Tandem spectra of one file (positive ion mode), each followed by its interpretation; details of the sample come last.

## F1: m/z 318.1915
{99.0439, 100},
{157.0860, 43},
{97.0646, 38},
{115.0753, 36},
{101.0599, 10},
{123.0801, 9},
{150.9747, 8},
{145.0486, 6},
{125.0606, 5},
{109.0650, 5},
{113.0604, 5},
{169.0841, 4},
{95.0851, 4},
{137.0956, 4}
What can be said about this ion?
Ion C15H28NO6+, likely [M+NH4]+ of C15H24O6; structure open. Estimated probability 0.93. Observed at 0.2 min.
Assigned peaks: 95.0851 C7H11+; 97.0646 C6H9O+; 99.0439 C5H7O2+; 101.0599 C5H9O2+; 109.0650 C7H9O+; 113.0604 C6H9O2+; 115.0753 C6H11O2+; 123.0801 C8H11O+; 125.0606 C7H9O2+; 137.0956 C9H13O+; 145.0486 C6H9O4+; 157.0860 C8H13O3+

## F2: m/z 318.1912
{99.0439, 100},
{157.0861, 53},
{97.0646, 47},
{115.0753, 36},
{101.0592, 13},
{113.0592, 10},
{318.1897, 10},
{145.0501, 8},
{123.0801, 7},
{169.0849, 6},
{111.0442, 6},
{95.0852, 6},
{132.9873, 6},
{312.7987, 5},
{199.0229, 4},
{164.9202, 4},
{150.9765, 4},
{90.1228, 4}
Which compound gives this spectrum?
Ion C15H28NO6+, likely [M+NH4]+ of C15H24O6; structure open. Estimated probability 0.92. Observed at 0.4 min.
Assigned peaks: 95.0852 C7H11+; 97.0646 C6H9O+; 99.0439 C5H7O2+; 101.0592 C5H9O2+; 111.0442 C6H7O2+; 113.0592 C6H9O2+; 115.0753 C6H11O2+; 123.0801 C8H11O+; 145.0501 C6H9O4+; 157.0861 C8H13O3+; 169.0849 C9H13O3+; 318.1897 precursor

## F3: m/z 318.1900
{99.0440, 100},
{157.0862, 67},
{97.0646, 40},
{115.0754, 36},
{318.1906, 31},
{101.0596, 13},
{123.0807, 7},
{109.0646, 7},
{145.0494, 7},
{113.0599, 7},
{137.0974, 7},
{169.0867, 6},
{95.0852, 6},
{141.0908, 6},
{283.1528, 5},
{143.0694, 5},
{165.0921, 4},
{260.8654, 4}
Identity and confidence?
Ion C15H28NO6+, likely [M+NH4]+ of C15H24O6; structure open. Estimated probability 0.93. Observed at 0.6 min.
Assigned peaks: 95.0852 C7H11+; 97.0646 C6H9O+; 99.0440 C5H7O2+; 101.0596 C5H9O2+; 109.0646 C7H9O+; 113.0599 C6H9O2+; 115.0754 C6H11O2+; 123.0807 C8H11O+; 137.0974 C9H13O+; 141.0908 C8H13O2+; 143.0694 C7H11O3+; 145.0494 C6H9O4+; 157.0862 C8H13O3+; 165.0921 C10H13O2+; 169.0867 C9H13O3+; 283.1528 C15H23O5+; 318.1906 precursor

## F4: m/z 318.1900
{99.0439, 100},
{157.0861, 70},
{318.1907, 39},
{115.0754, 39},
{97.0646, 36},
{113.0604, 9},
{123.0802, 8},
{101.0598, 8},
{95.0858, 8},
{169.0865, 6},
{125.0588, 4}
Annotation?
Ion C15H28NO6+, likely [M+NH4]+ of C15H24O6; structure open. Estimated probability 0.93. Observed at 0.8 min.
Assigned peaks: 95.0858 C7H11+; 97.0646 C6H9O+; 99.0439 C5H7O2+; 101.0598 C5H9O2+; 113.0604 C6H9O2+; 115.0754 C6H11O2+; 123.0802 C8H11O+; 125.0588 C7H9O2+; 157.0861 C8H13O3+; 169.0865 C9H13O3+; 318.1907 precursor

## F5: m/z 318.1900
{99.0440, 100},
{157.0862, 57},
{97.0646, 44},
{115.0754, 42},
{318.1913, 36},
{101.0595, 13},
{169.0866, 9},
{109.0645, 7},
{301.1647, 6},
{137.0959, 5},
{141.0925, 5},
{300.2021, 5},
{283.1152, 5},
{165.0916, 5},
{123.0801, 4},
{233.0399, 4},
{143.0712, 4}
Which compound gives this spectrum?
Ion C15H28NO6+, likely [M+NH4]+ of C15H24O6; structure open. Estimated probability 0.92. Observed at 1.0 min.
Assigned peaks: 97.0646 C6H9O+; 99.0440 C5H7O2+; 101.0595 C5H9O2+; 109.0645 C7H9O+; 115.0754 C6H11O2+; 123.0801 C8H11O+; 137.0959 C9H13O+; 141.0925 C8H13O2+; 143.0712 C7H11O3+; 157.0862 C8H13O3+; 165.0916 C10H13O2+; 169.0866 C9H13O3+; 301.1647 C15H25O6+; 318.1913 precursor

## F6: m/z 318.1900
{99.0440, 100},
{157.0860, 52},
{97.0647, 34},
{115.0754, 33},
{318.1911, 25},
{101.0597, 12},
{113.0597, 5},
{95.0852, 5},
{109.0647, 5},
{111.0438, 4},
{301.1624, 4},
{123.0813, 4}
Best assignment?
Ion C15H28NO6+, likely [M+NH4]+ of C15H24O6; structure open. Estimated probability 0.92. Observed at 1.2 min.
Assigned peaks: 95.0852 C7H11+; 97.0647 C6H9O+; 99.0440 C5H7O2+; 101.0597 C5H9O2+; 109.0647 C7H9O+; 111.0438 C6H7O2+; 113.0597 C6H9O2+; 115.0754 C6H11O2+; 123.0813 C8H11O+; 157.0860 C8H13O3+; 301.1624 C15H25O6+; 318.1911 precursor

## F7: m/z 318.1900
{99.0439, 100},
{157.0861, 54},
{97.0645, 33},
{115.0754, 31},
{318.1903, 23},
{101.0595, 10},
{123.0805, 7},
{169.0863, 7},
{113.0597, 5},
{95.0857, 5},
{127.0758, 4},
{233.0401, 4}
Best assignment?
Ion C15H28NO6+, likely [M+NH4]+ of C15H24O6; structure open. Estimated probability 0.93. Observed at 1.4 min.
Assigned peaks: 95.0857 C7H11+; 97.0645 C6H9O+; 99.0439 C5H7O2+; 101.0595 C5H9O2+; 113.0597 C6H9O2+; 115.0754 C6H11O2+; 123.0805 C8H11O+; 127.0758 C7H11O2+; 157.0861 C8H13O3+; 169.0863 C9H13O3+; 318.1903 precursor

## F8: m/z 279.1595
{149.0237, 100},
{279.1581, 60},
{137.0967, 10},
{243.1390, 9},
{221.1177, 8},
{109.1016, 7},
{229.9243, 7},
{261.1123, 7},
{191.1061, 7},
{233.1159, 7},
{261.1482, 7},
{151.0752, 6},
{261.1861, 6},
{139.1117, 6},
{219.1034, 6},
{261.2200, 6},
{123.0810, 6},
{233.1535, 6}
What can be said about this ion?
Ion C16H23O4+, likely [M+H]+ of C16H22O4; structure open. Estimated probability 0.85. Observed at 1.5 min.
Candidates for C16H22O4 [M+H]+, with the chance of each: Dibutyl phthalate, CCCCOC(=O)c1ccccc1C(=O)OCCCC (0.13); none of these (0.87)
Assigned peaks: 109.1016 C8H13+; 123.0810 C8H11O+; 137.0967 C9H13O+; 139.1117 C9H15O+; 149.0237 C8H5O3+; 151.0752 C9H11O2+; 191.1061 C12H15O2+; 219.1034 C13H15O3+; 221.1177 C13H17O3+; 233.1159 C14H17O3+; 233.1535 C15H21O2+; 243.1390 C16H19O2+; 261.1482 C16H21O3+; 279.1581 precursor

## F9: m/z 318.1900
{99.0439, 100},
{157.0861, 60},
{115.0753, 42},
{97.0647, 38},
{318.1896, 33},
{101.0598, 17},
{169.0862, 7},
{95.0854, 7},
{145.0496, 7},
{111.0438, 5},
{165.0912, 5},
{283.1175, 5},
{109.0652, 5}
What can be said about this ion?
Ion C15H28NO6+, likely [M+NH4]+ of C15H24O6; structure open. Estimated probability 0.92. Observed at 1.6 min.
Assigned peaks: 95.0854 C7H11+; 97.0647 C6H9O+; 99.0439 C5H7O2+; 101.0598 C5H9O2+; 109.0652 C7H9O+; 111.0438 C6H7O2+; 115.0753 C6H11O2+; 145.0496 C6H9O4+; 157.0861 C8H13O3+; 165.0912 C10H13O2+; 169.0862 C9H13O3+; 318.1896 precursor

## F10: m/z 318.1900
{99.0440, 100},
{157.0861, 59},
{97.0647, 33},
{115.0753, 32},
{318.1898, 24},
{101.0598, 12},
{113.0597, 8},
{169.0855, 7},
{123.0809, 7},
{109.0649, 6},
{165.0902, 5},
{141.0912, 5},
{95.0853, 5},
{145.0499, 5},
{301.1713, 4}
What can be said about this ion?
Ion C15H28NO6+, likely [M+NH4]+ of C15H24O6; structure open. Estimated probability 0.93. Observed at 1.8 min.
Assigned peaks: 95.0853 C7H11+; 97.0647 C6H9O+; 99.0440 C5H7O2+; 101.0598 C5H9O2+; 109.0649 C7H9O+; 113.0597 C6H9O2+; 115.0753 C6H11O2+; 123.0809 C8H11O+; 141.0912 C8H13O2+; 145.0499 C6H9O4+; 157.0861 C8H13O3+; 165.0902 C10H13O2+; 169.0855 C9H13O3+; 318.1898 precursor

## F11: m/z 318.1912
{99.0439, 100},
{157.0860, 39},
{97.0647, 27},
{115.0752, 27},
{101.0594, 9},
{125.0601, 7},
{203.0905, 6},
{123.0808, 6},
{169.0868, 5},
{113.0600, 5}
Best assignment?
Ion C15H28NO6+, likely [M+NH4]+ of C15H24O6; structure open. Estimated probability 0.93. Observed at 2.0 min.
Assigned peaks: 97.0647 C6H9O+; 99.0439 C5H7O2+; 101.0594 C5H9O2+; 113.0600 C6H9O2+; 115.0752 C6H11O2+; 123.0808 C8H11O+; 125.0601 C7H9O2+; 157.0860 C8H13O3+; 169.0868 C9H13O3+; 203.0905 C9H15O5+

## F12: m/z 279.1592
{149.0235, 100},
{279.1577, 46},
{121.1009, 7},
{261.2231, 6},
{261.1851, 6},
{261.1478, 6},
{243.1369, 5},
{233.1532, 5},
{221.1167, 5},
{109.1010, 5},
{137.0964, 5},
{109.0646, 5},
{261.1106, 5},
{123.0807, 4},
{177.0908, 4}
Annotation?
Ion C16H23O4+, likely [M+H]+ of C16H22O4; structure open. Estimated probability 1.00. Observed at 2.1 min.
Candidates for C16H22O4 [M+H]+, with the chance of each: Dibutyl phthalate, CCCCOC(=O)c1ccccc1C(=O)OCCCC (0.16); Octyl hydrogen phthalate, CCCCCCCCOC(=O)c1ccccc1C(=O)O (0.04); none of these (0.80)
Assigned peaks: 109.0646 C7H9O+; 109.1010 C8H13+; 121.1009 C9H13+; 123.0807 C8H11O+; 137.0964 C9H13O+; 149.0235 C8H5O3+; 177.0908 C11H13O2+; 221.1167 C13H17O3+; 233.1532 C15H21O2+; 243.1369 C16H19O2+; 261.1478 C16H21O3+; 279.1577 precursor

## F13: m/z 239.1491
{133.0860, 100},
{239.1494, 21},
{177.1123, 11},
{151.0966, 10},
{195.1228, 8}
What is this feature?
[M+H]+ of C10H22O6: pentaethylene glycol, OCCOCCOCCOCCOCCO. Class: Organooxygen compounds. Estimated probability 0.93. Observed at 2.4 min.
Candidates for C10H22O6 [M+H]+, with the chance of each: pentaethylene glycol, OCCOCCOCCOCCOCCO (0.93); none of these (0.07)
Assigned peaks: 133.0860 C6H13O3+ (piece *CCOCCOCCO); 151.0966 C6H15O4+ (piece *OCCOCCOCCO); 177.1123 C8H17O4+ (piece *CCOCCOCCOCCO); 195.1228 C8H19O5+; 239.1494 precursor

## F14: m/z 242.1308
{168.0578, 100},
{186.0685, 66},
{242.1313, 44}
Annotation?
[M+H]+ of C13H20ClNO: threo-Dihydrobupropion, CC(NC(C)(C)C)C(O)c1cccc(Cl)c1. Class: Benzene and substituted derivatives. Estimated probability 0.97. Observed at 3.2 min.
Candidates for C13H20ClNO [M+H]+, with the chance of each: threo-Dihydrobupropion, CC(NC(C)(C)C)C(O)c1cccc(Cl)c1 (0.97); none of these (0.03)
Assigned peaks: 168.0578 C9H11ClN+; 186.0685 C9H13ClNO+ (piece *NC(C)C(O)c1cccc(Cl)c1); 242.1313 precursor

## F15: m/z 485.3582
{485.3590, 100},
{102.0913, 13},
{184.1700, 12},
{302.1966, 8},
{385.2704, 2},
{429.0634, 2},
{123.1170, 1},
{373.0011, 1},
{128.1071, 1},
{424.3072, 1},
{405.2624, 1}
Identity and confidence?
Ion C26H49N2O6+, likely [M+H]+ of C26H48N2O6; structure open. Class: Piperidines. Estimated probability 0.99. Observed at 3.3 min.
Candidates for C26H48N2O6 [M+H]+, with the chance of each: CC1(C)CC(OC(=O)CCC(=O)OC2CC(C)(C)N(CCO)C(C)(C)C2)CC(C)(C)N1CCO (0.49); CCON1C(C)(C)CC(OC(=O)CCC(=O)OC2CC(C)(C)N(OCC)C(C)(C)C2)CC1(C)C (0.05); none of these (0.46)
Assigned peaks: 102.0913 C5H12NO+; 123.1170 C9H15+; 128.1071 C7H14NO+; 184.1700 C11H22NO+; 302.1966 C15H28NO5+; 424.3072 C24H42NO5+; 485.3590 precursor

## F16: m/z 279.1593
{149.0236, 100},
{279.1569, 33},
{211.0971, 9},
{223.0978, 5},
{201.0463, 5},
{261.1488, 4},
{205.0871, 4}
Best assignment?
Ion C16H23O4+, likely [M+H]+ of C16H22O4; structure open. Class: Benzene and substituted derivatives. Estimated probability 0.98. Observed at 3.6 min.
Candidates for C16H22O4 [M+H]+, with the chance of each: Dibutyl phthalate, CCCCOC(=O)c1ccccc1C(=O)OCCCC (0.25); Dibutyl terephthalate, CCCCOC(=O)c1ccc(C(=O)OCCCC)cc1 (0.05); Diisobutyl phthalate, CC(C)COC(=O)c1ccccc1C(=O)OCC(C)C (0.04); none of these (0.66)
Assigned peaks: 149.0236 C8H5O3+; 205.0871 C12H13O3+; 211.0971 C11H15O4+; 223.0978 C12H15O4+; 261.1488 C16H21O3+; 279.1569 precursor

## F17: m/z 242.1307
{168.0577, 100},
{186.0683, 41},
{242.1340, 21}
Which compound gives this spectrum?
[M+H]+ of C13H20ClNO: threo-Dihydrobupropion, CC(NC(C)(C)C)C(O)c1cccc(Cl)c1. Class: Benzene and substituted derivatives. Estimated probability 0.97. Observed at 3.6 min.
Candidates for C13H20ClNO [M+H]+, with the chance of each: threo-Dihydrobupropion, CC(NC(C)(C)C)C(O)c1cccc(Cl)c1 (0.97); none of these (0.03)
Assigned peaks: 168.0577 C9H11ClN+; 186.0683 C9H13ClNO+ (piece *NC(C)C(O)c1cccc(Cl)c1)

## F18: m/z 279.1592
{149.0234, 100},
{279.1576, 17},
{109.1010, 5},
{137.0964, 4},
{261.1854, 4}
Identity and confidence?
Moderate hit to Dibutyl phthalate, CCCCOC(=O)c1ccccc1C(=O)OCCCC; C16H22O4 as [M+H]+. The formula is firmer than the structure. Compound class: Benzene and substituted derivatives. Observed at 4.0 min.
Assigned peaks: 109.1010 C8H13+; 137.0964 C9H13O+; 149.0234 C8H5O3+; 279.1576 precursor

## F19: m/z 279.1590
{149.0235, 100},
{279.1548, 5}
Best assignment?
Ion C16H23O4+, likely [M+H]+ of C16H22O4; structure open. Class: Benzene and substituted derivatives. Estimated probability 0.93. Observed at 5.5 min.
Candidates for C16H22O4 [M+H]+, with the chance of each: Dibutyl phthalate, CCCCOC(=O)c1ccccc1C(=O)OCCCC (0.30); Octyl hydrogen phthalate, CCCCCCCCOC(=O)c1ccccc1C(=O)O (0.05); Diisobutyl phthalate, CC(C)COC(=O)c1ccccc1C(=O)OCC(C)C (0.04); none of these (0.61)
Assigned peaks: 149.0235 C8H5O3+

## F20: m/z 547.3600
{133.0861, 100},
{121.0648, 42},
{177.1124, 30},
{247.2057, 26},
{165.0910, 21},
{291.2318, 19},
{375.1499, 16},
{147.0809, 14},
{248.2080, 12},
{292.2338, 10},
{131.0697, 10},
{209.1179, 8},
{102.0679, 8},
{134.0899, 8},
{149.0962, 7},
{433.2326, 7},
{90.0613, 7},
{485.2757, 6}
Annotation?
Level 4: C32H50O7 | [M+H]+. Observed at 5.7 min.
Assigned peaks: 121.0648 C8H9O+; 131.0697 C6H11O3+; 147.0809 C10H11O+; 149.0962 C10H13O+; 165.0910 C10H13O2+; 209.1179 C12H17O3+; 247.2057 C17H27O+; 291.2318 C19H31O2+

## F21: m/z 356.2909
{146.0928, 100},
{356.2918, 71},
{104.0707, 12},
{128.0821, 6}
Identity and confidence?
Ion C19H38N3O3+, likely [M+H]+ of C19H37N3O3; structure open. Estimated probability 0.98. Observed at 8.1 min.
Candidates for C19H37N3O3 [M+H]+, with the chance of each: CCCCCCCCCCCCCC(=O)NC(=N)N(C)CC(=O)OC (in silico) (0.15); none of these (0.85)
Assigned peaks: 104.0707 C4H10NO2+; 128.0821 C5H10N3O+; 146.0928 C5H12N3O2+; 356.2918 precursor

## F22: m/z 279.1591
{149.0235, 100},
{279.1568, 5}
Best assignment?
Ion C16H23O4+, likely [M+H]+ of C16H22O4; structure open. Class: Benzene and substituted derivatives. Estimated probability 0.98. Observed at 8.2 min.
Candidates for C16H22O4 [M+H]+, with the chance of each: Dibutyl phthalate, CCCCOC(=O)c1ccccc1C(=O)OCCCC (0.30); Diisobutyl phthalate, CC(C)COC(=O)c1ccccc1C(=O)OCC(C)C (0.06); Octyl hydrogen phthalate, CCCCCCCCOC(=O)c1ccccc1C(=O)O (0.06); none of these (0.58)
Assigned peaks: 149.0235 C8H5O3+; 279.1568 precursor

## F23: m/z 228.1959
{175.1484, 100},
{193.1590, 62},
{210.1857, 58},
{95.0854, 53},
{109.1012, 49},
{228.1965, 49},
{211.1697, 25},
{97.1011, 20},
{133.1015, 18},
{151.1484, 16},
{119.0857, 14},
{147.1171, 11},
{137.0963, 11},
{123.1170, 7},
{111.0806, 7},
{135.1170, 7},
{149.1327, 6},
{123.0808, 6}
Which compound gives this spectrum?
The ion is C13H26NO2+. Class: Fatty Acyls. Estimated probability 1.00. Observed at 9.7 min.
Assigned peaks: 95.0854 C7H11+; 97.1011 C7H13+; 109.1012 C8H13+; 111.0806 C7H11O+; 119.0857 C9H11+; 123.0808 C8H11O+; 123.1170 C9H15+; 133.1015 C10H13+; 135.1170 C10H15+; 147.1171 C11H15+; 149.1327 C11H17+; 151.1484 C11H19+; 175.1484 C13H19+; 193.1590 C13H21O+; 210.1857 C13H24NO+; 211.1697 C13H23O2+; 228.1965 precursor

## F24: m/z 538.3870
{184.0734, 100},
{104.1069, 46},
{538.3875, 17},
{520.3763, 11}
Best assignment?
Level 3: LPC 19:0 | C27H56NO7P | [M+H]+. The spectrum gives chain length, not branching or attachment site. Observed at 10.1 min.
Assigned peaks: 104.1069 C5H14NO+; 184.0734 C5H15NO4P+; 520.3763 C27H55NO6P+; 538.3875 precursor

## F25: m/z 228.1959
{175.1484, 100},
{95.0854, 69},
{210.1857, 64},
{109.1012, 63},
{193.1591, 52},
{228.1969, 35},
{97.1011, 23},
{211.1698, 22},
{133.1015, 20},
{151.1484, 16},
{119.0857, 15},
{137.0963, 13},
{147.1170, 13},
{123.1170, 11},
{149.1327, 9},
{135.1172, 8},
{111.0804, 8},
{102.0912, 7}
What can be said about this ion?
The ion is C13H26NO2+. Class: Fatty Acyls. Estimated probability 1.00. Observed at 10.2 min.
Assigned peaks: 95.0854 C7H11+; 97.1011 C7H13+; 102.0912 C5H12NO+; 109.1012 C8H13+; 111.0804 C7H11O+; 119.0857 C9H11+; 123.1170 C9H15+; 133.1015 C10H13+; 135.1172 C10H15+; 147.1170 C11H15+; 149.1327 C11H17+; 151.1484 C11H19+; 175.1484 C13H19+; 193.1591 C13H21O+; 210.1857 C13H24NO+; 211.1698 C13H23O2+; 228.1969 precursor

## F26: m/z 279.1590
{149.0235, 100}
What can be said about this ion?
Ion C16H23O4+, likely [M+H]+ of C16H22O4; structure open. Class: Benzene and substituted derivatives. Estimated probability 0.91. Observed at 10.3 min.
Candidates for C16H22O4 [M+H]+, with the chance of each: Diisobutyl phthalate, CC(C)COC(=O)c1ccccc1C(=O)OCC(C)C (0.21); Dibutyl phthalate, CCCCOC(=O)c1ccccc1C(=O)OCCCC (0.06); Octyl hydrogen phthalate, CCCCCCCCOC(=O)c1ccccc1C(=O)O (0.06); none of these (0.67)
Assigned peaks: 149.0235 C8H5O3+

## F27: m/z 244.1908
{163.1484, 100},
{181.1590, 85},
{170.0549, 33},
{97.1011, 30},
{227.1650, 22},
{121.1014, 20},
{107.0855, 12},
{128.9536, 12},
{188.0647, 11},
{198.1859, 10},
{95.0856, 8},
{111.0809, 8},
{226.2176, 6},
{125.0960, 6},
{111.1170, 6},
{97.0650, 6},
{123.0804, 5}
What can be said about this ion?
The ion is C13H26NO3+. Estimated probability 1.00. Observed at 10.4 min.
Assigned peaks: 95.0856 C7H11+; 97.0650 C6H9O+; 97.1011 C7H13+; 107.0855 C8H11+; 111.0809 C7H11O+; 111.1170 C8H15+; 121.1014 C9H13+; 123.0804 C8H11O+; 125.0960 C8H13O+; 163.1484 C12H19+; 181.1590 C12H21O+; 198.1859 C12H24NO+; 227.1650 C13H23O3+

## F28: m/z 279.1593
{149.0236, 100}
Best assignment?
Ion C16H23O4+, likely [M+H]+ of C16H22O4; structure open. Class: Benzene and substituted derivatives. Estimated probability 0.92. Observed at 10.7 min.
Candidates for C16H22O4 [M+H]+, with the chance of each: Dibutyl phthalate, CCCCOC(=O)c1ccccc1C(=O)OCCCC (0.30); Octyl hydrogen phthalate, CCCCCCCCOC(=O)c1ccccc1C(=O)O (0.06); Diisobutyl phthalate, CC(C)COC(=O)c1ccccc1C(=O)OCC(C)C (0.05); none of these (0.59)
Assigned peaks: 149.0236 C8H5O3+

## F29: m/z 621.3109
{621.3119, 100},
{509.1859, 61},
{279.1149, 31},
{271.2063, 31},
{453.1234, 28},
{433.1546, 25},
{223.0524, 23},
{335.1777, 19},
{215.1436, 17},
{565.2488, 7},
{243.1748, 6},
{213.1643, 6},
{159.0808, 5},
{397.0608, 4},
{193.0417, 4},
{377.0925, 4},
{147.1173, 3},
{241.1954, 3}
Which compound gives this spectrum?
Ion C33H51O7P2+, likely [M+H]+ of C33H50O7P2; structure open. Class: Benzene and substituted derivatives. Estimated probability 0.96. Observed at 12.0 min.
Candidates for C33H50O7P2 [M+H]+, with the chance of each: CC(C)(C)c1ccc(OP2OCC3(CO2)COP(=O)(Oc2ccc(C(C)(C)C)cc2C(C)(C)C)OC3)c(C(C)(C)C)c1 (0.30); CC(C)(C)c1ccc(OP2(=O)OCC3(CO2)COP(=O)(c2ccc(C(C)(C)C)cc2C(C)(C)C)OC3)c(C(C)(C)C)c1 (in silico) (0.04); none of these (0.66)
Assigned peaks: 147.1173 C11H15+; 159.0808 C11H11O+; 213.1643 C16H21+; 215.1436 C15H19O+; 241.1954 C18H25+; 243.1748 C17H23O+; 271.2063 C19H27O+; 377.0925 C15H23O7P2+; 397.0608 C17H19O7P2+; 433.1546 C19H31O7P2+; 453.1234 C21H27O7P2+; 509.1859 C25H35O7P2+; 565.2488 C29H43O7P2+; 621.3119 precursor

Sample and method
Sample origin: Homo sapiens
MS platform: LTQ Velos ETD
Clinical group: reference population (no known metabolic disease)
Material: cerebrospinal fluid
Method: lipidomics LC-MS/MS positive mode
Study: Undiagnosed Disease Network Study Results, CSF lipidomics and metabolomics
